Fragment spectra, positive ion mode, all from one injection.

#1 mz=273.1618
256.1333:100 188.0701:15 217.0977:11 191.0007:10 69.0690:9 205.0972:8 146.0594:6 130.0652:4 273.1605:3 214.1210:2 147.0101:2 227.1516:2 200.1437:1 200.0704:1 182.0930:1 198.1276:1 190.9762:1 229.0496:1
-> Likely formula C16H20N2O2 ([M+H]+, ion C16H21N2O2+). Likely class: Indoles and derivatives. RT 260 s.
Structure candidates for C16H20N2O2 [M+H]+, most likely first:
CC(C)=CCc1cccc2[nH]cc(CC(N)C(=O)O)c12 (0.20)
R-n-dmat, C=CC(C)(C)n1cc(CC(N)C(=O)O)c2ccccc21 (0.12)
2-amino-3-[1-(3-methylbut-2-enyl)indol-3-yl]propanoic acid, CC(C)=CCn1cc(CC(N)C(=O)O)c2ccccc21 (0.04)
7-(3-methylbut-2-enyl)-tryptophan, CC(C)=CCc1cccc2c(CC(N)C(=O)O)c[nH]c12 (0.04)
CC(C)=CCc1ccc2c(CC(N)C(=O)O)c[nH]c2c1 (0.04)
not listed (0.56)
Annotated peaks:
273.1605 = precursor
256.1333 = C16H18NO2+
205.0972 = C11H13N2O2+
188.0701 = C11H10NO2+
146.0594 = C9H8NO+
130.0652 = C9H8N+
69.0690 = C5H9+

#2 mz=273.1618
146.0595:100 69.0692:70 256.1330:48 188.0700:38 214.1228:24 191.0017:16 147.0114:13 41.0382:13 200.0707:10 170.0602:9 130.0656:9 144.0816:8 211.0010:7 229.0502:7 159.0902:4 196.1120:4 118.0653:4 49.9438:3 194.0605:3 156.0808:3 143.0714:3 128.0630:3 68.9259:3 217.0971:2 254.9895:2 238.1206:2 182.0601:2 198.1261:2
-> Likely formula C16H20N2O2 ([M+H]+, ion C16H21N2O2+). Likely class: Indoles and derivatives. RT 260 s.
Structure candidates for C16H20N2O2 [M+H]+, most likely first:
2-amino-3-[1-(3-methylbut-2-enyl)indol-3-yl]propanoic acid, CC(C)=CCn1cc(CC(N)C(=O)O)c2ccccc21 (0.05)
CC(C)=CCc1cccc2[nH]cc(CC(N)C(=O)O)c12 (0.04)
7-(3-methylbut-2-enyl)-tryptophan, CC(C)=CCc1cccc2c(CC(N)C(=O)O)c[nH]c12 (0.03)
R-n-dmat, C=CC(C)(C)n1cc(CC(N)C(=O)O)c2ccccc21 (0.03)
not listed (0.85)
Annotated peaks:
256.1330 = C16H18NO2+
214.1228 = C14H16NO+
200.0707 = C12H10NO2+
188.0700 = C11H10NO2+
170.0602 = C11H8NO+
146.0595 = C9H8NO+
130.0656 = C9H8N+
69.0692 = C5H9+
41.0382 = C3H5+

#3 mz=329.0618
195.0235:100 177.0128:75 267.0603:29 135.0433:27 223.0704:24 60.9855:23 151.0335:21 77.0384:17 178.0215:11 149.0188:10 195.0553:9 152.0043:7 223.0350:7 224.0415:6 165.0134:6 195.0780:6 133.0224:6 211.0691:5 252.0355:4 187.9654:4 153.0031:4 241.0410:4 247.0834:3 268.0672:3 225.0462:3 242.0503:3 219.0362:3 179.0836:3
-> Unassigned. RT 261 s.

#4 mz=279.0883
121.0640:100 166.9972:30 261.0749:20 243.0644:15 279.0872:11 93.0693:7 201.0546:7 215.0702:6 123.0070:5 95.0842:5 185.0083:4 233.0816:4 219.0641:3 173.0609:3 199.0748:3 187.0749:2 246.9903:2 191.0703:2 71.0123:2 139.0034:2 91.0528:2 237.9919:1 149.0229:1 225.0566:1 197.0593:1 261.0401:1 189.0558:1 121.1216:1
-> Likely formula C14H14O6 ([M+H]+, ion C14H15O6+). RT 262 s.
Structure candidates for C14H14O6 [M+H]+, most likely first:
CC=CC=CC=CC(O)=C1C(=O)OC(CC(=O)O)C1=O (in silico) (0.12)
not listed (0.88)
Annotated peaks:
279.0872 = precursor
261.0749 = C14H13O5+
243.0644 = C14H11O4+
215.0702 = C13H11O3+
201.0546 = C12H9O3+
185.0083 = C7H5O6+
121.0640 = C8H9O+
95.0842 = C7H11+
93.0693 = C7H9+

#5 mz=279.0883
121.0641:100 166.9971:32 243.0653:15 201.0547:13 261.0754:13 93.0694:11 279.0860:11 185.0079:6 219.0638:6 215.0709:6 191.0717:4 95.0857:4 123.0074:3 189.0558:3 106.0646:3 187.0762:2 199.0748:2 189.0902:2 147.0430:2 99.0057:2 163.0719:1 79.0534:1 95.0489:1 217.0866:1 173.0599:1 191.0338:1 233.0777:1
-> Likely formula C14H14O6 ([M+H]+, ion C14H15O6+). RT 264 s.
Structure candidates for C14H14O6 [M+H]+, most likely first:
CC=CC=CC=CC(O)=C1C(=O)OC(CC(=O)O)C1=O (in silico) (0.12)
not listed (0.88)
Annotated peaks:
279.0860 = precursor
261.0754 = C14H13O5+
243.0653 = C14H11O4+
219.0638 = C12H11O4+
201.0547 = C12H9O3+
185.0079 = C7H5O6+
121.0641 = C8H9O+
93.0694 = C7H9+

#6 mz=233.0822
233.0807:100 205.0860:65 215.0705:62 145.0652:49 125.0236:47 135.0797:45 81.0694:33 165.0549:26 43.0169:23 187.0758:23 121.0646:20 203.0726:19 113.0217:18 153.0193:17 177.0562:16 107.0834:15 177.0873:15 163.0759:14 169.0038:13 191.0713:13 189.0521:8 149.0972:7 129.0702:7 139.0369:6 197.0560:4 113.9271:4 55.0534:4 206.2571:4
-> Composition C13H13O4+; not identified further. RT 265 s.
Structure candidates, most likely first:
Citrinin, CC1=C2C(=COC(C)C2C)C(=O)C(C(=O)O)=C1O as [M+H-H2O]+ (0.30)
3-cyclopropyl-7-hydroxy-7-methylisochromene-6,8-dione, CC1(O)C(=O)C=C2C=C(C3CC3)OC=C2C1=O as [M+H]+ (0.09)
O=c1oc2cc(O)cc(O)c2c2c1CCCC2 as [M+H]+ (0.05)
not listed (0.56)
Annotated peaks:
233.0807 = precursor
215.0705 = C13H11O3+
205.0860 = C12H13O3+
165.0549 = C9H9O3+
145.0652 = C10H9O+
135.0797 = C9H11O+
129.0702 = C10H9+
125.0236 = C6H5O3+
121.0646 = C8H9O+
81.0694 = C6H9+
55.0534 = C4H7+
43.0169 = C2H3O+

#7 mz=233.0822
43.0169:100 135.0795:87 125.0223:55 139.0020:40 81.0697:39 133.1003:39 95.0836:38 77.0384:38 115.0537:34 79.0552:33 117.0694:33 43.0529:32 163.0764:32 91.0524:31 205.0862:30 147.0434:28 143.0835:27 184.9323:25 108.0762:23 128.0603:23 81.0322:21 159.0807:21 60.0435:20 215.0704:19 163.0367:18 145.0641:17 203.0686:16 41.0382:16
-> Composition C13H13O4+; not identified further. RT 265 s.
Annotated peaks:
215.0704 = C13H11O3+
205.0862 = C12H13O3+
203.0686 = C12H11O3+
159.0807 = C11H11O+
147.0434 = C9H7O2+
145.0641 = C10H9O+
135.0795 = C9H11O+
133.1003 = C10H13+
125.0223 = C6H5O3+
117.0694 = C9H9+
115.0537 = C9H7+
81.0697 = C6H9+
81.0322 = C5H5O+
77.0384 = C6H5+
43.0169 = C2H3O+
41.0382 = C3H5+

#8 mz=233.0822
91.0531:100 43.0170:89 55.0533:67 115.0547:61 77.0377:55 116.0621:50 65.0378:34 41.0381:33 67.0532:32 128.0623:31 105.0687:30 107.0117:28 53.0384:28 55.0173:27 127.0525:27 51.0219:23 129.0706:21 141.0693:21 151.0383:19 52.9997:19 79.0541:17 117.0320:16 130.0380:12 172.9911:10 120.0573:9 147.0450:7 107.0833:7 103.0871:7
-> Composition C13H13O4+; not identified further. RT 265 s.
Annotated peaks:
151.0383 = C8H7O3+
141.0693 = C11H9+
128.0623 = C10H8+•
116.0621 = C9H8+•
115.0547 = C9H7+
105.0687 = C8H9+
91.0531 = C7H7+
79.0541 = C6H7+
77.0377 = C6H5+
67.0532 = C5H7+
65.0378 = C5H5+
55.0533 = C4H7+
55.0173 = C3H3O+
53.0384 = C4H5+
51.0219 = C4H3+
43.0170 = C2H3O+
41.0381 = C3H5+

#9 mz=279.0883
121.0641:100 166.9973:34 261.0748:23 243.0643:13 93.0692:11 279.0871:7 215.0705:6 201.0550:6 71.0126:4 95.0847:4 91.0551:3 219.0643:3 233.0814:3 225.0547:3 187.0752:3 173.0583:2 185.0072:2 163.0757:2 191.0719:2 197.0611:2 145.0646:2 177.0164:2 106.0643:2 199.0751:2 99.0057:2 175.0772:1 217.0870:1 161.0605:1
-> Likely formula C14H14O6 ([M+H]+, ion C14H15O6+). RT 266 s.
Structure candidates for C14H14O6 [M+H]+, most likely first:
CC=CC=CC=CC(O)=C1C(=O)OC(CC(=O)O)C1=O (in silico) (0.12)
not listed (0.88)
Annotated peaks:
279.0871 = precursor
261.0748 = C14H13O5+
243.0643 = C14H11O4+
215.0705 = C13H11O3+
201.0550 = C12H9O3+
121.0641 = C8H9O+
93.0692 = C7H9+
71.0126 = C3H3O2+

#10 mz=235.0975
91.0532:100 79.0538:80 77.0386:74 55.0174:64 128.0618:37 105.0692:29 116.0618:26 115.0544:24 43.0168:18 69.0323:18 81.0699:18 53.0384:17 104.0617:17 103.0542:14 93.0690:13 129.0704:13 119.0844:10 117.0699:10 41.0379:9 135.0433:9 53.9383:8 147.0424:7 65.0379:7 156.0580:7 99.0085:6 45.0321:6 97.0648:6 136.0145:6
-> Composition C13H15O4+; not identified further. RT 266 s.
Annotated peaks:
135.0433 = C8H7O2+
129.0704 = C10H9+
128.0618 = C10H8+•
119.0844 = C9H11+
117.0699 = C9H9+
116.0618 = C9H8+•
115.0544 = C9H7+
105.0692 = C8H9+
104.0617 = C8H8+•
103.0542 = C8H7+
97.0648 = C6H9O+
93.0690 = C7H9+
91.0532 = C7H7+
81.0699 = C6H9+
79.0538 = C6H7+
77.0386 = C6H5+
69.0323 = C4H5O+
65.0379 = C5H5+
55.0174 = C3H3O+
53.0384 = C4H5+
43.0168 = C2H3O+
41.0379 = C3H5+

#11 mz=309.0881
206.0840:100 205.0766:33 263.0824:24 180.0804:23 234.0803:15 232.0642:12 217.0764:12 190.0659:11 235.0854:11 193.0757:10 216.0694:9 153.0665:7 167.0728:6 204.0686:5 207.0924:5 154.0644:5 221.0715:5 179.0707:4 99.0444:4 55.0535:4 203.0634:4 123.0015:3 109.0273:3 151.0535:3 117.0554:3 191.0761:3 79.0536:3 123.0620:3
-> Likely formula C17H12N2O4 ([M+H]+, ion C17H13N2O4+). RT 267 s.
Structure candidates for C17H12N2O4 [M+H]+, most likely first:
Flazin, O=C(O)c1cc2c([nH]c3ccccc32)c(-c2ccc(CO)o2)n1 (0.47)
O=C1c2ccncc2-c2[nH]c(=O)c3cc(CO)c(CO)cc3c21 (0.08)
O=C1c2ncccc2-c2[nH]c(=O)c3cc(CO)c(CO)cc3c21 (0.07)
O=C1c2cnccc2-c2[nH]c(=O)c3cc(CO)c(CO)cc3c21 (0.06)
Cc1c(C(=O)O)cc2n(c1=O)C(O)c1cc3ccccc3nc1-2 (in silico) (0.03)
not listed (0.29)
Annotated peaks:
235.0854 = C15H11N2O+
217.0764 = C15H9N2+
206.0840 = C14H10N2+•
193.0757 = C13H9N2+
180.0804 = C13H10N+
154.0644 = C11H8N+

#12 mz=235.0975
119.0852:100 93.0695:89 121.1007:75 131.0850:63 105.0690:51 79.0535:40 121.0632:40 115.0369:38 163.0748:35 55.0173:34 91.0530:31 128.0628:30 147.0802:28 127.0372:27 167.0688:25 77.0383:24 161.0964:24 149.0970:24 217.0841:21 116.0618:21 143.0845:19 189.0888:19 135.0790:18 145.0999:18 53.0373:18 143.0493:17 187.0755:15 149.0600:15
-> Likely formula C13H14O4 ([M+H]+, ion C13H15O4+). RT 268 s.
Structure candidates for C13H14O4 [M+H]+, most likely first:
O=C(CO)C1=COC=C(CC2=CC=CCC2)O1 (0.13)
Chojalactone C, C=C1COC(=O)C1(O)C(=O)C=CC=CC=CC (0.03)
not listed (0.84)
Annotated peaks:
217.0841 = C13H13O3+
187.0755 = C12H11O2+
167.0688 = C9H11O3+
163.0748 = C10H11O2+
161.0964 = C11H13O+
149.0600 = C9H9O2+
147.0802 = C10H11O+
145.0999 = C11H13+
143.0845 = C11H11+
143.0493 = C10H7O+
135.0790 = C9H11O+
131.0850 = C10H11+
121.1007 = C9H13+
119.0852 = C9H11+
116.0618 = C9H8+•
105.0690 = C8H9+
93.0695 = C7H9+
91.0530 = C7H7+
79.0535 = C6H7+
77.0383 = C6H5+
55.0173 = C3H3O+

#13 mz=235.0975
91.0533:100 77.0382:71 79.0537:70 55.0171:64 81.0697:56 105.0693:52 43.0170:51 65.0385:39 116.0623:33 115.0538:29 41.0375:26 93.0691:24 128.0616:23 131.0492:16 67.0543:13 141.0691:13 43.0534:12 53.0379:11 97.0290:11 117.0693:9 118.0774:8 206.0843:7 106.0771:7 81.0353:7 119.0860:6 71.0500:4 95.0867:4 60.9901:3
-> Composition C13H15O4+; not identified further. RT 268 s.
Annotated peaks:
141.0691 = C11H9+
131.0492 = C9H7O+
128.0616 = C10H8+•
119.0860 = C9H11+
117.0693 = C9H9+
116.0623 = C9H8+•
115.0538 = C9H7+
105.0693 = C8H9+
97.0290 = C5H5O2+
93.0691 = C7H9+
91.0533 = C7H7+
81.0697 = C6H9+
79.0537 = C6H7+
77.0382 = C6H5+
67.0543 = C5H7+
65.0385 = C5H5+
55.0171 = C3H3O+
53.0379 = C4H5+
43.0534 = C3H7+
43.0170 = C2H3O+
41.0375 = C3H5+

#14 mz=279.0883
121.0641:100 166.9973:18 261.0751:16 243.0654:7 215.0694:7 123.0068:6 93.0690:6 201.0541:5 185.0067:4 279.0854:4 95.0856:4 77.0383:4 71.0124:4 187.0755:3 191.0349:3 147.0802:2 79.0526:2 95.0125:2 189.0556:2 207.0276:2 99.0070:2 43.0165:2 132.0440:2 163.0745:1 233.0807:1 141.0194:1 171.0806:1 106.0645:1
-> Likely formula C14H14O6 ([M+H]+, ion C14H15O6+). RT 268 s.
Structure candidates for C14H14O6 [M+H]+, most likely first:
CC=CC=CC=CC(O)=C1C(=O)OC(CC(=O)O)C1=O (in silico) (0.12)
not listed (0.88)
Annotated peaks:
279.0854 = precursor
261.0751 = C14H13O5+
243.0654 = C14H11O4+
215.0694 = C13H11O3+
201.0541 = C12H9O3+
185.0067 = C7H5O6+
121.0641 = C8H9O+
93.0690 = C7H9+

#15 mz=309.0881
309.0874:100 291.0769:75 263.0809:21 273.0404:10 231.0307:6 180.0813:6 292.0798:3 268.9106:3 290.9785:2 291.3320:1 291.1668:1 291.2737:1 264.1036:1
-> Likely formula C17H12N2O4 ([M+H]+, ion C17H13N2O4+). RT 269 s.
Structure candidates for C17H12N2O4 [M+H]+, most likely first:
Flazin, O=C(O)c1cc2c([nH]c3ccccc32)c(-c2ccc(CO)o2)n1 (0.43)
Chaetominedione, O=c1[nH]c(=O)c(-c2ccc(CO)o2)c2[nH]c3ccccc3cc1-2 (0.08)
O=C(O)CN1C(=O)c2ccccc2N2C(=O)c3ccccc3C12 (0.04)
not listed (0.45)
Annotated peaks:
309.0874 = precursor
291.0769 = C17H11N2O3+
263.0809 = C16H11N2O2+

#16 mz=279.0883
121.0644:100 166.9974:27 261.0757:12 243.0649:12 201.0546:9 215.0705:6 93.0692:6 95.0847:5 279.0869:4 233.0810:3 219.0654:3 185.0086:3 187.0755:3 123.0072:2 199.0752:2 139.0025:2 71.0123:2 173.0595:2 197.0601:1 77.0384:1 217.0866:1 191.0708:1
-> Likely formula C14H14O6 ([M+H]+, ion C14H15O6+). RT 270 s.
Structure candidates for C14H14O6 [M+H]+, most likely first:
CC=CC=CC=CC(O)=C1C(=O)OC(CC(=O)O)C1=O (in silico) (0.12)
not listed (0.88)
Annotated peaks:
279.0869 = precursor
261.0757 = C14H13O5+
243.0649 = C14H11O4+
215.0705 = C13H11O3+
201.0546 = C12H9O3+
121.0644 = C8H9O+
95.0847 = C7H11+
93.0692 = C7H9+

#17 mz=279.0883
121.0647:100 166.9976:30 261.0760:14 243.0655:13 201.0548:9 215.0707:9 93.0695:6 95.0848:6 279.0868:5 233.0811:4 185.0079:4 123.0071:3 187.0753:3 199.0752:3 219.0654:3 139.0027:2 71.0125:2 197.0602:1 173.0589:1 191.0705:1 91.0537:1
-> Likely formula C14H14O6 ([M+H]+, ion C14H15O6+). RT 271 s.
Structure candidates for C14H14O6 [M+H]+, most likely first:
CC=CC=CC=CC(O)=C1C(=O)OC(CC(=O)O)C1=O (in silico) (0.12)
not listed (0.88)
Annotated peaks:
279.0868 = precursor
261.0760 = C14H13O5+
243.0655 = C14H11O4+
215.0707 = C13H11O3+
201.0548 = C12H9O3+
121.0647 = C8H9O+
95.0848 = C7H11+
93.0695 = C7H9+

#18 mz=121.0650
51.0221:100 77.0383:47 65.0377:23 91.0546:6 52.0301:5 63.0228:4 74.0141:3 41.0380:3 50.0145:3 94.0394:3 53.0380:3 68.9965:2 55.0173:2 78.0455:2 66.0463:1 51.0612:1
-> Composition C8H9O+; not identified further. RT 273 s.
Annotated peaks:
91.0546 = C7H7+
77.0383 = C6H5+
65.0377 = C5H5+
63.0228 = C5H3+
51.0221 = C4H3+

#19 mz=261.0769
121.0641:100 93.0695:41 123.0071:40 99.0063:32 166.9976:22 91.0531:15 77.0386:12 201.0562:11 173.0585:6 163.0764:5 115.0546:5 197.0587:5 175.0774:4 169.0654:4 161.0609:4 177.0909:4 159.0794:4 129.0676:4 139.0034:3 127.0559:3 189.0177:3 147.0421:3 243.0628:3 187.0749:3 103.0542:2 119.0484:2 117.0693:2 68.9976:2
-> Composition C14H13O5+; not identified further. RT 273 s.
Annotated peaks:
197.0587 = C13H9O2+
177.0909 = C11H13O2+
173.0585 = C11H9O2+
121.0641 = C8H9O+
115.0546 = C9H7+
93.0695 = C7H9+
91.0531 = C7H7+
77.0386 = C6H5+

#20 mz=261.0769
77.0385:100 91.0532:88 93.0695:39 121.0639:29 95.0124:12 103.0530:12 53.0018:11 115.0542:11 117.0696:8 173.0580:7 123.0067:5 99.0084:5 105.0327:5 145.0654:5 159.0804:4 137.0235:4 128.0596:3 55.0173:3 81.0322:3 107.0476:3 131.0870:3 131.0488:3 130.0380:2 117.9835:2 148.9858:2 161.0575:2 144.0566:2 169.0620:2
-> Likely formula C14H12O5 ([M+H]+, ion C14H13O5+). RT 273 s.
Annotated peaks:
159.0804 = C11H11O+
121.0639 = C8H9O+
117.0696 = C9H9+
115.0542 = C9H7+
105.0327 = C7H5O+
103.0530 = C8H7+
95.0124 = C5H3O2+
93.0695 = C7H9+
91.0532 = C7H7+
77.0385 = C6H5+
53.0018 = C3HO+

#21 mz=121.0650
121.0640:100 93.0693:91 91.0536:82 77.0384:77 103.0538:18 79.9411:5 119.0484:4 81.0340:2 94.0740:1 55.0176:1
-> Composition C8H9O+; not identified further. Likely class: Benzene and substituted derivatives. RT 275 s.
Annotated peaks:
121.0640 = precursor
103.0538 = C8H7+
93.0693 = C7H9+
91.0536 = C7H7+
77.0384 = C6H5+

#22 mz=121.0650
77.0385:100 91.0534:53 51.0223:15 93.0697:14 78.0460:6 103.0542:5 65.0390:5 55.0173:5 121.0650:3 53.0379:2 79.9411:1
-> Composition C8H9O+; not identified further. RT 275 s.
Annotated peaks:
121.0650 = precursor
103.0542 = C8H7+
93.0697 = C7H9+
91.0534 = C7H7+
77.0385 = C6H5+
65.0390 = C5H5+
55.0173 = C3H3O+
51.0223 = C4H3+

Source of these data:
Listed for the study as a whole: Aspergillus parvulus, Aspergillus christenseniae, Talaromyces islandicus, Penicillium cf. griseofulvum
MS platform: 6545 Q-TOF LC/MS
Dataset: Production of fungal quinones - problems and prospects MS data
